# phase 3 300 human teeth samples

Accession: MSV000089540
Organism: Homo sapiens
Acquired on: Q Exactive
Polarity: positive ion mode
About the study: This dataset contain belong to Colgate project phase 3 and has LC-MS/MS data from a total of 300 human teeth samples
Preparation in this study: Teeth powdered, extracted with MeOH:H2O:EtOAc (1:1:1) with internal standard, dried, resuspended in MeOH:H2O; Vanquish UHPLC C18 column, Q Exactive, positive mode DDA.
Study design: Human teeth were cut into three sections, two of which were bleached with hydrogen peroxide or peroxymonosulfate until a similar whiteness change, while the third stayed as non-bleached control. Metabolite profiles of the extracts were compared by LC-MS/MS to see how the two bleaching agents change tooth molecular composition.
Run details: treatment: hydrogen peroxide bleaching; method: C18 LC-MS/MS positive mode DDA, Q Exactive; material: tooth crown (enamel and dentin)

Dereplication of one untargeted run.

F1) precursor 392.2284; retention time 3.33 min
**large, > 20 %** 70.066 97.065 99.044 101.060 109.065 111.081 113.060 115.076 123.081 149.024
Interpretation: Ion formula C18H34NO8+; adduct and structure open. Estimated probability 0.99.
Peaks:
- 97.065: C6H9O+
- 99.044: C5H7O2+
- 101.060: C5H9O2+
- 109.065: C7H9O+
- 111.081: C7H11O+
- 113.060: C6H9O2+
- 115.076: C6H11O2+
- 123.081: C8H11O+
- 149.024: C8H5O3+

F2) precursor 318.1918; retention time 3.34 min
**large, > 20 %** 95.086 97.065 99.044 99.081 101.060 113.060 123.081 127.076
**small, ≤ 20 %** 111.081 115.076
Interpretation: C15H28NO6+; most likely C15H24O6 as [M+NH4]+. No structure assigned. Estimated probability 0.95.
Peaks:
- 95.086: C7H11+
- 97.065: C6H9O+
- 99.044: C5H7O2+
- 99.081: C6H11O+
- 101.060: C5H9O2+
- 111.081: C7H11O+
- 113.060: C6H9O2+
- 115.076: C6H11O2+
- 123.081: C8H11O+ (loss of C7H17NO5)
- 127.076: C7H11O2+ (loss of C8H17NO4)

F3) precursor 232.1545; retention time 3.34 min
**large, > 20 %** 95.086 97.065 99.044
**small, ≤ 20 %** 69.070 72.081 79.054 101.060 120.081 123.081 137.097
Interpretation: C11H22NO4+; most likely C11H18O4 as [M+NH4]+. No structure assigned. Estimated probability 0.94.
Peaks:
- 69.070: C5H9+ (loss of C6H13NO4)
- 79.054: C6H7+ (loss of C5H15NO4)
- 95.086: C7H11+ (loss of C4H11NO4)
- 97.065: C6H9O+ (loss of C5H13NO3)
- 99.044: C5H7O2+ (loss of C6H15NO2)
- 101.060: C5H9O2+ (loss of C6H13NO2)
- 123.081: C8H11O+ (loss of C3H11NO3)
- 137.097: C9H13O+ (loss of C2H9NO3)

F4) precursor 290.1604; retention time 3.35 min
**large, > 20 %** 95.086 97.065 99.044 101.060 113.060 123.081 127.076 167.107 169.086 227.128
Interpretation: Ion formula C13H24NO6+; adduct and structure open. Estimated probability 0.98.
Peaks:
- 95.086: C7H11+ (loss of C6H13NO6)
- 97.065: C6H9O+ (loss of C7H15NO5)
- 99.044: C5H7O2+ (loss of C8H17NO4)
- 101.060: C5H9O2+ (loss of C8H15NO4)
- 113.060: C6H9O2+ (loss of C7H15NO4)
- 123.081: C8H11O+ (loss of C5H13NO5)
- 127.076: C7H11O2+ (loss of C6H13NO4)
- 167.107: C10H15O2+ (loss of C3H9NO4)
- 169.086: C9H13O3+ (loss of C4H11NO3)
- 227.128: C12H19O4+ (loss of CH5NO2)

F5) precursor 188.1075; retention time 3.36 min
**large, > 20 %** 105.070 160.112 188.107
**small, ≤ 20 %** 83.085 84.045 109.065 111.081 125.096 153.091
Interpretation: Ion formula C12H14NO+; adduct and structure open. Estimated probability 0.97.
Peaks:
- 84.045: C4H6NO+ (loss of C8H8)
- 105.070: C8H9+ (loss of C4H5NO)
- 109.065: C7H9O+ (loss of C5H5N)
- 111.081: C7H11O+ (loss of C5H3N)
- 160.112: C11H14N+ (loss of CO)
- 188.107: precursor

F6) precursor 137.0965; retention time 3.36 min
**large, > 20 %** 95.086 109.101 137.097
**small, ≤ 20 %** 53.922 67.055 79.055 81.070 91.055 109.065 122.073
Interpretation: Ion formula C9H13O+; adduct and structure open. Estimated probability 1.00.
Candidates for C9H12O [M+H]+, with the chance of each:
- 4-Ethyl-2-methylphenol, CCc1ccc(O)c(C)c1 5%
- 2-Ethyl-6-methylphenol, CCc1cccc(C)c1O 4%
- Cc1ccc(C(C)O)cc1 4%
- 2-Ethyl-4-methylphenol, CCc1cc(C)ccc1O 3%
- none of these 84%
Peaks:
- 67.055: C5H7+ (loss of C4H6O)
- 79.055: C6H7+ (loss of C3H6O)
- 81.070: C6H9+ (loss of C3H4O)
- 91.055: C7H7+ (loss of C2H6O)
- 95.086: C7H11+ (loss of C2H2O)
- 109.065: C7H9O+ (loss of C2H4)
- 109.101: C8H13+ (loss of CO)
- 122.073: C8H10O+•
- 137.097: precursor

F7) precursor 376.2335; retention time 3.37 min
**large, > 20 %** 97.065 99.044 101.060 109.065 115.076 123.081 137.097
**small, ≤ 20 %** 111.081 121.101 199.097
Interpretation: C18H34NO7+; most likely C18H30O7 as [M+NH4]+. No structure assigned. Estimated probability 0.94.
Peaks:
- 97.065: C6H9O+
- 99.044: C5H7O2+
- 101.060: C5H9O2+
- 109.065: C7H9O+
- 111.081: C7H11O+
- 115.076: C6H11O2+
- 121.101: C9H13+
- 123.081: C8H11O+
- 137.097: C9H13O+
- 199.097: C10H15O4+ (loss of C8H19NO3)

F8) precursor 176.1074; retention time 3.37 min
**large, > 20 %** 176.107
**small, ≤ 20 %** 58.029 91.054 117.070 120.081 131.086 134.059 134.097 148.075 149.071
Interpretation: Ion formula C11H14NO+; adduct and structure open. Estimated probability 1.00.
Peaks:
- 58.029: C2H4NO+ (loss of C9H10)
- 91.054: C7H7+ (loss of C4H7NO)
- 117.070: C9H9+ (loss of C2H5NO)
- 120.081: C8H10N+ (loss of C3H4O)
- 131.086: C10H11+ (loss of CH3NO)
- 134.097: C9H12N+ (loss of C2H2O)
- 176.107: precursor

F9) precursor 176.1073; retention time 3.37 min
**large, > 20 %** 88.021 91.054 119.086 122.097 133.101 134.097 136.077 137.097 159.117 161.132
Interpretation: Ion formula C11H14NO+; adduct and structure open. Estimated probability 0.95.
Peaks:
- 91.054: C7H7+ (loss of C4H7NO)
- 119.086: C9H11+ (loss of C2H3NO)
- 122.097: C8H12N+ (loss of C3H2O)
- 133.101: C10H13+ (loss of HNCO)
- 134.097: C9H12N+ (loss of C2H2O)
- 136.077: C8H10NO+ (loss of C3H4)
- 137.097: C9H13O+ (loss of C2HN)

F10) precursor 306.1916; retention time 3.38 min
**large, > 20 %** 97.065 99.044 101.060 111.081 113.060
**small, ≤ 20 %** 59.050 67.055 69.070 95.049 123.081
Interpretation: C14H28NO6+; most likely C14H24O6 as [M+NH4]+. No structure assigned. Estimated probability 0.96.
Peaks:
- 59.050: C3H7O+
- 67.055: C5H7+
- 69.070: C5H9+
- 95.049: C6H7O+
- 97.065: C6H9O+
- 99.044: C5H7O2+
- 101.060: C5H9O2+
- 111.081: C7H11O+ (loss of C7H17NO5)
- 113.060: C6H9O2+ (loss of C8H19NO4)
- 123.081: C8H11O+ (loss of C6H17NO5)

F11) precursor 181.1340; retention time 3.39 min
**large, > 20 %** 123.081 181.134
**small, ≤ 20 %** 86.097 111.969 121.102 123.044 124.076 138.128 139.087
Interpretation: Ion formula C10H17N2O+; adduct and structure open. Estimated probability 0.99.
Peaks:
- 86.097: C5H12N+ (loss of C5H5NO)
- 121.102: C9H13+ (loss of CH4N2O)
- 123.081: C8H11O+ (loss of C2H6N2)
- 181.134: precursor

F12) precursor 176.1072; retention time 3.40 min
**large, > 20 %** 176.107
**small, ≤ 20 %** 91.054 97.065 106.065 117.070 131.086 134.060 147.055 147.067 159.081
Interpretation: Ion formula C11H14NO+; adduct and structure open. Estimated probability 1.00.
Peaks:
- 91.054: C7H7+ (loss of C4H7NO)
- 97.065: C6H9O+ (loss of C5H5N)
- 106.065: C7H8N+ (loss of C4H6O)
- 117.070: C9H9+ (loss of C2H5NO)
- 131.086: C10H11+ (loss of CH3NO)
- 134.060: C8H8NO+ (loss of C3H6)
- 159.081: C11H11O+ (loss of NH3)
- 176.107: precursor

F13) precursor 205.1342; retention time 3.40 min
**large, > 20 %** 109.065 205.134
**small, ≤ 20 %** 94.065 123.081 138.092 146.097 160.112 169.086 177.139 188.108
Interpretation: Ion formula C12H17N2O+; adduct and structure open. Estimated probability 0.97.
Peaks:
- 94.065: C6H8N+ (loss of C6H9NO)
- 109.065: C7H9O+ (loss of C5H8N2)
- 123.081: C8H11O+ (loss of C4H6N2)
- 138.092: C8H12NO+ (loss of C4H5N)
- 146.097: C10H12N+ (loss of C2H5NO)
- 160.112: C11H14N+ (loss of CH3NO)
- 177.139: C11H17N2+ (loss of CO)
- 188.108: C12H14NO+ (loss of NH3)
- 205.134: precursor

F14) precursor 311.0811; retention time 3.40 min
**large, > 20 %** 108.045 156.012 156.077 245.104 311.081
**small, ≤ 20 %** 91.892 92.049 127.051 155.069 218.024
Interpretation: [M+H]+, C12H14N4O4S, COc1cc(NS(=O)(=O)c2ccc(N)cc2)nc(OC)n1, Sulfadimethoxine [level 2] Could also be Sulfadoxine (COc1ncnc(NS(=O)(=O)c2ccc(N)cc2)c1OC). (Benzenoids / Benzene and substituted derivatives).
Peaks:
- 92.049: C6H6N+
- 108.045: C6H6NO+
- 127.051: C5H7N2O2+ (loss of C7H8N2O2S)
- 156.012: C6H6NO2S+ (loss of C6H9N3O2)
- 156.077: C6H10N3O2+ (loss of C6H5NO2S)
- 218.024: C6H8N3O4S+ (loss of C6H7N)
- 245.104: C12H13N4O2+ (loss of H2O2S)
- 311.081: precursor

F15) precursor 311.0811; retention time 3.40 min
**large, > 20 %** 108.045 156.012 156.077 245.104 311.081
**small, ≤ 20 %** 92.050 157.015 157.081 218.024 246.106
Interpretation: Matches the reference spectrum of Sulfadimethoxine. Formula C12H14N4O4S, ion [M+H]+, structure COc1cc(NS(=O)(=O)c2ccc(N)cc2)nc(OC)n1. The spectrum does not separate it from Sulfadoxine (COc1ncnc(NS(=O)(=O)c2ccc(N)cc2)c1OC).
Peaks:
- 92.050: C6H6N+
- 108.045: C6H6NO+
- 156.012: C6H6NO2S+ (loss of C6H9N3O2)
- 156.077: C6H10N3O2+ (loss of C6H5NO2S)
- 218.024: C6H8N3O4S+ (loss of C6H7N)
- 245.104: C12H13N4O2+ (loss of H2O2S)
- 311.081: precursor

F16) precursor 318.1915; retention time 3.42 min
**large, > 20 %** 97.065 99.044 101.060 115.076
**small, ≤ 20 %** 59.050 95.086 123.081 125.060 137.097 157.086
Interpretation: C15H28NO6+; most likely C15H24O6 as [M+NH4]+. No structure assigned. Estimated probability 0.90.
Candidates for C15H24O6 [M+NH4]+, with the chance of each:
- CC=COC1C(C2COC(C)(C)O2)OC2OC(C)(C)OC21 12%
- none of these 88%
Peaks:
- 59.050: C3H7O+
- 95.086: C7H11+
- 97.065: C6H9O+
- 99.044: C5H7O2+
- 101.060: C5H9O2+
- 115.076: C6H11O2+
- 123.081: C8H11O+ (loss of C7H17NO5)
- 125.060: C7H9O2+ (loss of C8H19NO4)
- 137.097: C9H13O+ (loss of C6H15NO5)
- 157.086: C8H13O3+ (loss of C7H15NO3)

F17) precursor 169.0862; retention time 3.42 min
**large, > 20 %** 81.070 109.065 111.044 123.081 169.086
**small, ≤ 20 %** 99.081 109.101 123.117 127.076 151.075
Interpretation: Ion formula C9H13O3+; adduct and structure open. Estimated probability 1.00.
Peaks:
- 81.070: C6H9+ (loss of C3H4O3)
- 99.081: C6H11O+ (loss of C3H2O2)
- 109.065: C7H9O+ (loss of C2H4O2)
- 111.044: C6H7O2+ (loss of C3H6O)
- 123.081: C8H11O+ (loss of CH2O2)
- 127.076: C7H11O2+ (loss of C2H2O)
- 151.075: C9H11O2+ (loss of H2O)
- 169.086: precursor

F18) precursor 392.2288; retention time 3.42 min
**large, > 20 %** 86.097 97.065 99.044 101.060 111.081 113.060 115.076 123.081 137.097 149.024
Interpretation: Ion formula C18H34NO8+; adduct and structure open. Estimated probability 0.99.
Peaks:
- 97.065: C6H9O+
- 99.044: C5H7O2+
- 101.060: C5H9O2+
- 111.081: C7H11O+
- 113.060: C6H9O2+
- 115.076: C6H11O2+
- 123.081: C8H11O+
- 137.097: C9H13O+
- 149.024: C8H5O3+

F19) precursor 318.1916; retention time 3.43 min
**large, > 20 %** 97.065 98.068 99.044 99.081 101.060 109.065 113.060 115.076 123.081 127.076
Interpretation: C15H28NO6+; most likely C15H24O6 as [M+NH4]+. No structure assigned. Estimated probability 0.93.
Peaks:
- 97.065: C6H9O+
- 99.044: C5H7O2+
- 99.081: C6H11O+
- 101.060: C5H9O2+
- 109.065: C7H9O+
- 113.060: C6H9O2+
- 115.076: C6H11O2+
- 123.081: C8H11O+ (loss of C7H17NO5)
- 127.076: C7H11O2+ (loss of C8H17NO4)

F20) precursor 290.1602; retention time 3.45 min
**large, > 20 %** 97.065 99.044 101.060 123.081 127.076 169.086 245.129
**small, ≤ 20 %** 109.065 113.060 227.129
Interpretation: C13H24NO6+; most likely C13H20O6 as [M+NH4]+. No structure assigned. Estimated probability 0.91.
Peaks:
- 97.065: C6H9O+ (loss of C7H15NO5)
- 99.044: C5H7O2+ (loss of C8H17NO4)
- 101.060: C5H9O2+ (loss of C8H15NO4)
- 109.065: C7H9O+ (loss of C6H15NO5)
- 113.060: C6H9O2+ (loss of C7H15NO4)
- 123.081: C8H11O+ (loss of C5H13NO5)
- 127.076: C7H11O2+ (loss of C6H13NO4)
- 169.086: C9H13O3+ (loss of C4H11NO3)
- 227.129: C12H19O4+ (loss of CH5NO2)
